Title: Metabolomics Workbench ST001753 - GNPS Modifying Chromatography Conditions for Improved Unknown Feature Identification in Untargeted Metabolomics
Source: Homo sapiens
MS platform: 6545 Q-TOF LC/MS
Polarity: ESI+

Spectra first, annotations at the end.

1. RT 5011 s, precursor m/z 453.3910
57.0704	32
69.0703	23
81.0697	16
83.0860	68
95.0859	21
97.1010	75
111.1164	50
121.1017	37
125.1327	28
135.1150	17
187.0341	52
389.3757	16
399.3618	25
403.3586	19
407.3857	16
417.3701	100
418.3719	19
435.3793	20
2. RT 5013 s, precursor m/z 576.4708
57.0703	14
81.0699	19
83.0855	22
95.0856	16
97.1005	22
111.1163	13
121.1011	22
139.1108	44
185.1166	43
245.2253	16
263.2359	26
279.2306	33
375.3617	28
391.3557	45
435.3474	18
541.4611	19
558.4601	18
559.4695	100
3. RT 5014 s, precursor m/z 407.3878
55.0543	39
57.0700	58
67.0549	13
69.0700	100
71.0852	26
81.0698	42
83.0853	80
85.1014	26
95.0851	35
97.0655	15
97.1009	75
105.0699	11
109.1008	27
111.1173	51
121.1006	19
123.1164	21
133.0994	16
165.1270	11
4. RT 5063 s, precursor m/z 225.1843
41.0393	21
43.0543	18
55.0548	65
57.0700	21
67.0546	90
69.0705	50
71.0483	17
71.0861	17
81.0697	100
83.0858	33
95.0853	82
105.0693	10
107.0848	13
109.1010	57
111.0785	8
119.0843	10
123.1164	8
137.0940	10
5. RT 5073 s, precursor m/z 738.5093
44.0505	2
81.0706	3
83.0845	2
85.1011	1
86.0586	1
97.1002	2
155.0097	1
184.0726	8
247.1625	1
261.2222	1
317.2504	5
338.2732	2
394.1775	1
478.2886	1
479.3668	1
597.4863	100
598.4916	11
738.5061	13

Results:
1 (453.3910): Best ion formula, uncertain: C28H53O4+.
Peaks:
- m/z 57.0704 C4H9+
- m/z 69.0703 C5H9+
- m/z 81.0697 C6H9+
- m/z 83.0860 C6H11+
- m/z 95.0859 C7H11+
- m/z 97.1010 C7H13+
- m/z 111.1164 C8H15+
- m/z 121.1017 C9H13+
- m/z 125.1327 C9H17+
- m/z 389.3757 C27H49O+ (loss of CH2O2 + H2O)
- m/z 399.3618 C28H47O+ (loss of 3 H2O)
- m/z 403.3586 C27H47O2+ (loss of CH6O2)
- m/z 407.3857 C27H51O2+ (loss of CH2O2)
- m/z 417.3701 C28H49O2+ (loss of 2 H2O)
- m/z 435.3793 C28H51O3+ (loss of H2O)
2 (576.4708): Level 4: C32H66NO5P | [M+H]+.
Peaks:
- m/z 57.0703 C4H9+
- m/z 81.0699 C6H9+
- m/z 83.0855 C6H11+
- m/z 95.0856 C7H11+
- m/z 97.1005 C7H13+
- m/z 111.1163 C8H15+
- m/z 121.1011 C9H13+
- m/z 139.1108 C9H15O+
- m/z 245.2253 C18H29+
- m/z 263.2359 C18H31O+
- m/z 279.2306 C18H31O2+
- m/z 558.4601 C32H65NO4P+ (loss of H2O)
3 (407.3878): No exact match. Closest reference: FA 22:1 ([M+H]+ 339.3258), shifted by +68.0626 (+C5H8). (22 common, 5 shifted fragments) Formula C27H50O2, [M+H]+. The formula is firmer than the structure. Co-elutes with 1, which gives this ion as a fragment: possibly formed in the source.
Peaks:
- m/z 55.0543 C4H7+
- m/z 57.0700 C4H9+
- m/z 67.0549 C5H7+
- m/z 69.0700 C5H9+
- m/z 71.0852 C5H11+
- m/z 81.0698 C6H9+
- m/z 83.0853 C6H11+
- m/z 85.1014 C6H13+
- m/z 95.0851 C7H11+
- m/z 97.0655 C6H9O+
- m/z 97.1009 C7H13+
- m/z 109.1008 C8H13+
- m/z 111.1173 C8H15+
- m/z 121.1006 C9H13+
- m/z 123.1164 C9H15+
- m/z 165.1270 C11H17O+
4 (225.1843): The ion is C14H25O2+.
Peaks:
- m/z 41.0393 C3H5+
- m/z 43.0543 C3H7+
- m/z 55.0548 C4H7+
- m/z 57.0700 C4H9+
- m/z 67.0546 C5H7+
- m/z 69.0705 C5H9+
- m/z 71.0483 C4H7O+
- m/z 71.0861 C5H11+
- m/z 81.0697 C6H9+
- m/z 83.0858 C6H11+
- m/z 95.0853 C7H11+
- m/z 105.0693 C8H9+
- m/z 107.0848 C8H11+
- m/z 109.1010 C8H13+
- m/z 119.0843 C9H11+
- m/z 123.1164 C9H15+
5 (738.5093): The ion is C41H73NO8P+. Class: Glycerophospholipids.
Peaks:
- m/z 184.0726 C5H15NO4P+
- m/z 597.4863 C39H65O4+
- m/z 738.5061 C41H73NO8P+ (precursor)
